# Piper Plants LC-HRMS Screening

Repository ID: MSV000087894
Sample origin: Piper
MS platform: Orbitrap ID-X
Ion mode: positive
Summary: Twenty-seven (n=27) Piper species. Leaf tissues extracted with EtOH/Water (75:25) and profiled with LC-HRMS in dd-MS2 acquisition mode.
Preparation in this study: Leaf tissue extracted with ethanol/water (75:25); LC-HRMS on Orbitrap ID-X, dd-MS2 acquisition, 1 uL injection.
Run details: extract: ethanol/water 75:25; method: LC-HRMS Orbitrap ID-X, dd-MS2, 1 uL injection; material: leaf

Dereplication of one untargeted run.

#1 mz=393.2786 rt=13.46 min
s, over 50%: 81.0697 [C6H9+] 93.0697 [C7H9+] 95.0490 [C6H7O+] 95.0854 [C7H11+] 105.0697 [C8H9+] 107.0854 [C8H11+] 119.0855 [C9H11+] 133.1012 [C10H13+] 145.1013 [C11H13+] 157.1013 [C12H13+] 159.1170 [C12H15+] | m, 10 to 50%: 121.1012 [C9H13+] 131.0856 [C10H11+] 143.0857 [C11H11+]
Result: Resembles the [M+H-H2O]+ spectrum of 21,21-O-dihydroophiobolin G (CC(C)=CC=CC(C)C1CCC2(C)CC3C(C)=CC(=O)C3C(CO)=CCC12, m/z 351.2682); the precursor differs by +C2H2O. 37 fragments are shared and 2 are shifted. That gives C27H37O2+. The scaffold is a hypothesis.

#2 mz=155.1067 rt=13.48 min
s, over 50%: 67.0540 [C5H7+ (loss of C4H8O2)] | m, 10 to 50%: 55.0541 [C4H7+] 72.9370 81.0697 [C6H9+ (loss of C3H6O2)] | w, up to 10%: 53.0385 57.0334 57.0698 59.0490 65.0385 [C5H5+ (loss of C4H10O2)] 69.0697 79.0541 [C6H7+ (loss of C3H8O2)] 90.9475 91.0541 [C7H7+ (loss of C2H8O2)]
Result: The ion is C9H15O2+.

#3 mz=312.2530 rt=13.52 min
s, over 50%: 67.0541 [C5H7+] 81.0697 [C6H9+] 109.1011 [C8H13+] | m, 10 to 50%: 95.0855 [C7H11+] 123.1168 [C9H15+] 155.1066 [C9H15O2+] | w, up to 10%: 73.0281 [C3H5O2+] 77.8721 83.0854 [C6H11+] 91.0537 [C7H7+] 111.0808 [C7H11O+] 114.0659 119.0854 [C9H11+] 211.1031
Result: The ion is C18H34NO3+.

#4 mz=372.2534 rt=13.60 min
s, over 50%: 86.0960 [C5H12N+] 135.0437 [C8H7O2+] | m, 10 to 50%: 84.0804 [C5H10N+] 98.0961 [C6H12N+] 112.0753 [C6H10NO+] | w, up to 10%: 69.0695 154.1222 161.0594 175.0753 177.0909 250.2167 [C16H28NO+] 287.1645 [C18H23O3+ (loss of C5H11N)] 372.2534 [C23H34NO3+ (precursor)]
Result: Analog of piperettine (O=C(CCCCC=Cc1ccc2c(c1)OCO2)N1CCCCC1); mass difference +56.0626, +C4H8. 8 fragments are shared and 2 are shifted. Likely C23H33NO3, observed as [M+H]+. The scaffold is a hypothesis.

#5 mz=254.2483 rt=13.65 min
s, over 50%: 72.0807 [C4H10N+] 254.2485 [C16H32NO+ (precursor)] | m, 10 to 50%: 57.0698 [C4H9+] | w, up to 10%: 55.0541 [C4H7+] 74.9896 82.9079 128.1068 [C7H14NO+] 168.0489 196.8083
Result: Likely formula C16H31NO ([M+H]+, ion C16H32NO+).
Possible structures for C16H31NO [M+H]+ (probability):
1-pyrrolidin-1-yldodecan-1-one, CCCCCCCCCCCC(=O)N1CCCC1: 0.49
none of these: 0.51

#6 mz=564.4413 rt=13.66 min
s, over 50%: 137.0594 [C8H9O2+] 411.3625 [C29H47O+] 412.3702 [C29H48O+•] | m, 10 to 50%: 124.0514 [C7H8O2+•] 154.0858 [C8H12NO2+] | w, up to 10%: 81.0695 [C6H9+] 95.0852 [C7H11+] 123.0434 [C7H7O2+] 124.0878 135.1162 [C10H15+] 153.0780 271.2060 [C19H27O+] 275.2731 [C20H35+] 547.4139 [C37H55O3+ (loss of NH3)]
Result: Ion formula probably C37H58NO3+.

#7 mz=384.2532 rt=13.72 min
s, over 50%: 84.0807 [C5H10N+] 98.0600 [C5H8NO+] 135.0441 [C8H7O2+] | m, 10 to 50%: 70.0651 [C4H8N+] 72.0807 [C4H10N+] 313.1801 [C20H25O3+ (loss of C4H9N)] 384.2534 [C24H34NO3+ (precursor)] | w, up to 10%: 81.0334 [C5H5O+] 81.0698 [C6H9+] 123.0440 [C7H7O2+] 126.0913 [C7H12NO+] 137.0598 [C8H9O2+] 161.0598 [C10H9O2+] 175.0757 [C11H11O2+]
Result: The ion is C24H34NO3+.

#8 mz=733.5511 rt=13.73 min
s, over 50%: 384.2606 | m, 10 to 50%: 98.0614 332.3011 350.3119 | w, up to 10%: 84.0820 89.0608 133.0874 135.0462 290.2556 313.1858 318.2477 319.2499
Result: Unknown.

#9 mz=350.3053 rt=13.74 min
s, over 50%: 98.0601 [C5H8NO+] | m, 10 to 50%: 67.0542 [C5H7+] 70.0651 [C4H8N+] 72.0807 [C4H10N+] 81.0699 [C6H9+] 95.0856 [C7H11+] 332.2950 [C22H38NO+ (loss of H2O)] | w, up to 10%: 69.0699 [C5H9+] 93.0699 [C7H9+] 109.1012 [C8H13+] 121.1013 [C9H13+] 124.0758 [C7H10NO+] 140.1072 [C8H14NO+] 152.1072 [C9H14NO+]
Result: Likely formula C22H39NO2 ([M+H]+, ion C22H40NO2+).

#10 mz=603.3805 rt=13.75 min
s, over 50%: 205.0497 [C11H9O4+] 276.1235 [C15H18NO4+] | m, 10 to 50%: 98.0600 [C5H8NO+] 165.0546 [C9H9O3+] 231.0656 [C13H11O4+] 302.1391 [C17H20NO4+] 328.2634 [C22H34NO+] | w, up to 10%: 81.0698 [C6H9+] 93.0698 [C7H9+] 95.0854 [C7H11+] 109.1011 119.0855 [C9H11+] 133.1013 166.0863
Result: The ion is C37H51N2O5+.

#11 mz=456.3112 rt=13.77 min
s, over 50%: 72.0807 [C4H10N+] 98.0600 [C5H8NO+] 135.0441 [C8H7O2+] | m, 10 to 50%: 70.0650 [C4H8N+] 84.0807 [C5H10N+] 131.0493 [C9H7O+] 140.1071 [C8H14NO+] 152.1071 [C9H14NO+] 161.0600 [C10H9O2+] 438.3024 | w, up to 10%: 81.0697 [C6H9+] 95.0854 [C7H11+] 175.0760 [C11H11O2+] 195.0657 [C10H11O4+]
Result: The ion is C28H42NO4+.

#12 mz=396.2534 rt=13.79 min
s, over 50%: 135.0441 [C8H7O2+] | m, 10 to 50%: 69.0698 [C5H9+] 84.0807 [C5H10N+] 86.0963 [C5H12N+] 112.0756 [C6H10NO+] 131.0492 [C9H7O+] 161.0598 [C10H9O2+] | w, up to 10%: 103.0542 [C8H7+] 147.1169 154.1227 168.1385 173.0599 [C11H9O2+] 175.0756 [C11H11O2+] 187.0756 [C12H11O2+]
Result: Level 3: C25H33NO3 | [M+H]+ | Piperchabamide c or isomer | C(=O)(C=CC=CCCCCCCC=Cc1ccc2c(c1)OCO2)N1CCCCC1 Branching and double-bond position are not determined by this spectrum.

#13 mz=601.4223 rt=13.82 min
s, over 50%: 89.0595 93.0698 [C7H9+] 95.0854 [C7H11+] 105.0697 [C8H9+] 107.0854 [C8H11+] 119.0855 [C9H11+] 121.1011 [C9H13+] 133.1011 [C10H13+] 145.1013 [C11H13+] 157.1011 [C12H13+] 159.1167 [C12H15+] 165.0913 [C10H13O2+] 171.1170 [C13H15+] 221.1545
Result: The ion is C40H57O4+.

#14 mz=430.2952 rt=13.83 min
s, over 50%: 72.0807 [C4H10N+] 98.0600 [C5H8NO+] 135.0440 [C8H7O2+] | m, 10 to 50%: 70.0651 [C4H8N+] 84.0807 [C5H10N+] 131.0492 [C9H7O+] 161.0597 [C10H9O2+] 175.0756 [C11H11O2+] 412.2847 [C26H38NO3+ (loss of H2O)] | w, up to 10%: 103.0542 140.1070 [C8H14NO+] 154.1227 [C9H16NO+] 168.1386 290.2482
Result: The ion is C26H40NO4+. Class: Benzodioxoles.

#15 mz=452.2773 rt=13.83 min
s, over 50%: 452.2766 [C26H39NNaO4+ (precursor)] | m, 10 to 50%: 89.0593 339.1921 [C20H28NaO3+] | w, up to 10%: 109.1011 [C8H13+] 133.0855 160.9741 162.9906 197.1891 [C13H25O+] 253.0294 313.9726 439.7989
Result: Likely formula C26H39NO4 ([M+Na]+, ion C26H39NNaO4+). Class: Benzodioxoles. This ion alone may not settle the call.

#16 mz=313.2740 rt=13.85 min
s, over 50%: 67.0540 [C5H7+] 71.0853 [C5H11+] 81.0697 [C6H9+] 95.0853 [C7H11+] | m, 10 to 50%: 69.0697 [C5H9+] 83.0853 [C6H11+] 85.1010 [C6H13+] 89.0594 97.1010 [C7H13+] 103.0752 [C5H11O2+] 109.1010 [C8H13+] | w, up to 10%: 79.0541 [C6H7+] 93.0697 [C7H9+] 123.1167 [C9H15+]
Result: The ion is C19H37O3+. Class: Glycerolipids.

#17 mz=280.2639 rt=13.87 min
s, over 50%: 67.0540 [C5H7+] 69.0697 [C5H9+] 81.0697 [C6H9+] 95.0854 [C7H11+] | m, 10 to 50%: 57.0698 [C4H9+] 83.0854 [C6H11+] 93.0698 [C7H9+] 97.1010 [C7H13+] 105.0696 [C8H9+] 107.0855 [C8H11+] 109.1010 [C8H13+] 119.0854 [C9H11+] 121.1010 [C9H13+] 133.1013 [C10H13+]
Result: The ion is C18H34NO+.

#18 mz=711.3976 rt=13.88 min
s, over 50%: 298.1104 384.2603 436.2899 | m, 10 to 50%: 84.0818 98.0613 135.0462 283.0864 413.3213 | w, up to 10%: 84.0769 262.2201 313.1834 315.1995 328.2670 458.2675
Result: No annotation.

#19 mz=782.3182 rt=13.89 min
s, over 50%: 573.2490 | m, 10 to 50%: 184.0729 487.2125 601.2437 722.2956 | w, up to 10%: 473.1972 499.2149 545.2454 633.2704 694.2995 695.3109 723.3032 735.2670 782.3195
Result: Unassigned.

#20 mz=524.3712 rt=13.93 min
s, over 50%: 104.1067 [C5H14NO+] 184.0735 [C5H15NO4P+] | m, 10 to 50%: 86.0961 [C5H12N+] | w, up to 10%: 121.1027 124.9993 [C2H6O4P+] 175.2053 258.1114
Result: Level 3: LPC 18:0 | C26H54NO7P | [M+H]+.

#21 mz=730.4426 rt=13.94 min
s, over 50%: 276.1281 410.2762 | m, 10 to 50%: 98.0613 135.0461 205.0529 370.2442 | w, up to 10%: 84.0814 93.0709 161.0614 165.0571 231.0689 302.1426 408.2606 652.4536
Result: No annotation.

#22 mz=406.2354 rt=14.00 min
s, over 50%: 135.0440 [C8H7O2+] | m, 10 to 50%: 70.0649 [C4H8N+] 72.0806 [C4H10N+] 84.0806 [C5H10N+] 98.0598 [C5H8NO+] 131.0490 [C9H7O+] 161.0597 [C10H9O2+] | w, up to 10%: 81.0696 [C6H9+] 89.0595 107.0489 [C7H7O+] 147.0805 [C10H11O+] 175.0756 [C11H11O2+] 185.0963 [C13H13O+] 187.0756 [C12H11O2+]
Result: Likely formula C24H33NO3 ([M+Na]+, ion C24H33NNaO3+). This ion alone may not settle the call.

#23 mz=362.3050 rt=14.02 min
s, over 50%: 112.0757 [C6H10NO+] | m, 10 to 50%: 69.0698 [C5H9+] 84.0807 [C5H10N+] 86.0963 [C5H12N+] 107.0492 [C7H7O+] | w, up to 10%: 67.0542 [C5H7+] 79.0541 [C6H7+] 81.0698 [C6H9+] 91.0542 [C7H7+] 93.0697 [C7H9+] 95.0856 [C7H11+] 121.1014 [C9H13+] 133.1013 [C10H13+] 147.1169 [C11H15+]
Result: The ion is C23H40NO2+.

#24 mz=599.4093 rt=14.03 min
s, over 50%: 107.0853 [C8H11+] 121.1010 [C9H13+] 157.1011 [C12H13+] 165.0911 [C10H13O2+] 221.1543 [C14H21O2+] 233.1543 | m, 10 to 50%: 119.0854 [C9H11+] 133.1011 [C10H13+] 145.1013 [C11H13+] 151.0753 159.1168 [C12H15+] 167.1069 171.1170 [C13H15+] 203.1433 [C14H19O+]
Result: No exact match. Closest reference: Antheraxanthin, CC(C=CC=C(C)C=CC1=C(C)CC(O)CC1(C)C)=CC=CC=C(C)C=CC=C(C)C=CC12OC1(C)CC(O)CC2(C)C ([M+H]+ 585.4302), shifted by +13.9793 (+O -H2). (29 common, 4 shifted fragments) Formula C40H54O4, [M+H]+. The formula is firmer than the structure.

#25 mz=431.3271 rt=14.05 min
s, over 50%: 72.0804 [C4H10N+] 135.0437 [C8H7O2+] | m, 10 to 50%: 70.0648 [C4H8N+] 84.0804 [C5H10N+] 98.0597 [C5H8NO+] 264.2320 [C17H30NO+] 386.2691 [C24H36NO3+ (loss of C2H7N)] | w, up to 10%: 140.1067 177.0908
Result: Likely formula C26H42N2O3 ([M+H]+, ion C26H43N2O3+). Class: Benzodioxoles.

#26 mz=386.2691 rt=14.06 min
s, over 50%: 72.0807 [C4H10N+] 135.0440 [C8H7O2+] | m, 10 to 50%: 70.0651 [C4H8N+] 84.0807 [C5H10N+] 98.0600 [C5H8NO+] | w, up to 10%: 140.1070 154.1226 177.0911 264.2322 [C17H30NO+] 386.2689 [C24H36NO3+ (precursor)]
Result: The ion is C24H36NO3+. Class: Benzodioxoles.

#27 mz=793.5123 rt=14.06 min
s, over 50%: 408.2509 [C24H35NNaO3+] | m, 10 to 50%: 396.2535 [C25H34NO3+] 397.2571 398.2601 | w, up to 10%: 86.0962 98.0960 112.0756 135.0436 [C8H7O2+] 136.0470 161.0591 422.2752 467.9594 481.0460 702.3344
Result: Likely formula C24H35NO3 ([2M+Na]+, ion C48H70N2NaO6+). Class: Benzodioxoles. This ion alone may not settle the call.

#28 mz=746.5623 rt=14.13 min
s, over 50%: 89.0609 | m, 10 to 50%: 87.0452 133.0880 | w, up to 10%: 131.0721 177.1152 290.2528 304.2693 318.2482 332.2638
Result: Not annotated.

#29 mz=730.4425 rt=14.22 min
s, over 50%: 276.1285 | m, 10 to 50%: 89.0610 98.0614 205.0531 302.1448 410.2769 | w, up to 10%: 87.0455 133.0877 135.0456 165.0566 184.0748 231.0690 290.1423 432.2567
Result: Unassigned.

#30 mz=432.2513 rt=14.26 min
s, over 50%: 72.0806 [C4H10N+] 98.0598 [C5H8NO+] | m, 10 to 50%: 73.0839 84.0806 [C5H10N+] 99.0632 135.0441 [C8H7O2+] 136.0477 154.1230 [C9H16NO+] 415.3047 | w, up to 10%: 70.0649 [C4H8N+] 71.0674
Result: Likely formula C26H35NO3 ([M+Na]+, ion C26H35NNaO3+). This ion alone may not settle the call.

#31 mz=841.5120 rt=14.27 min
s, over 50%: 432.2502 [C26H35NNaO3+] 433.2538 [C32H33O+] 434.2565 | w, up to 10%: 138.9781 262.0959 650.1176
Result: Likely formula C26H35NO3 ([2M+Na]+, ion C52H70N2NaO6+). This ion alone may not settle the call.

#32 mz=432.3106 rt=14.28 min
s, over 50%: 72.0804 [C4H10N+] 98.0596 [C5H8NO+] | m, 10 to 50%: 70.0648 [C4H8N+] 84.0804 [C5H10N+] 135.0437 [C8H7O2+] 414.3003 [C26H40NO3+ (loss of H2O)] | w, up to 10%: 123.0437 140.1066 [C8H14NO+] 154.1219 [C9H16NO+] 163.0750 168.1383 177.0908
Result: The ion is C26H42NO4+.

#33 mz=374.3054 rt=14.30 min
s, over 50%: 72.0807 [C4H10N+] 180.1385 [C11H18NO+] | m, 10 to 50%: 67.0541 [C5H7+] 69.0698 [C5H9+] 81.0698 [C6H9+] 83.0854 [C6H11+] 93.0698 [C7H9+] 95.0854 [C7H11+] 97.1011 [C7H13+] 98.0600 [C5H8NO+] 107.0491 [C7H7O+] 109.1011 [C8H13+] 121.1011 [C9H13+] 135.1169 [C10H15+]
Result: The ion is C24H40NO2+.
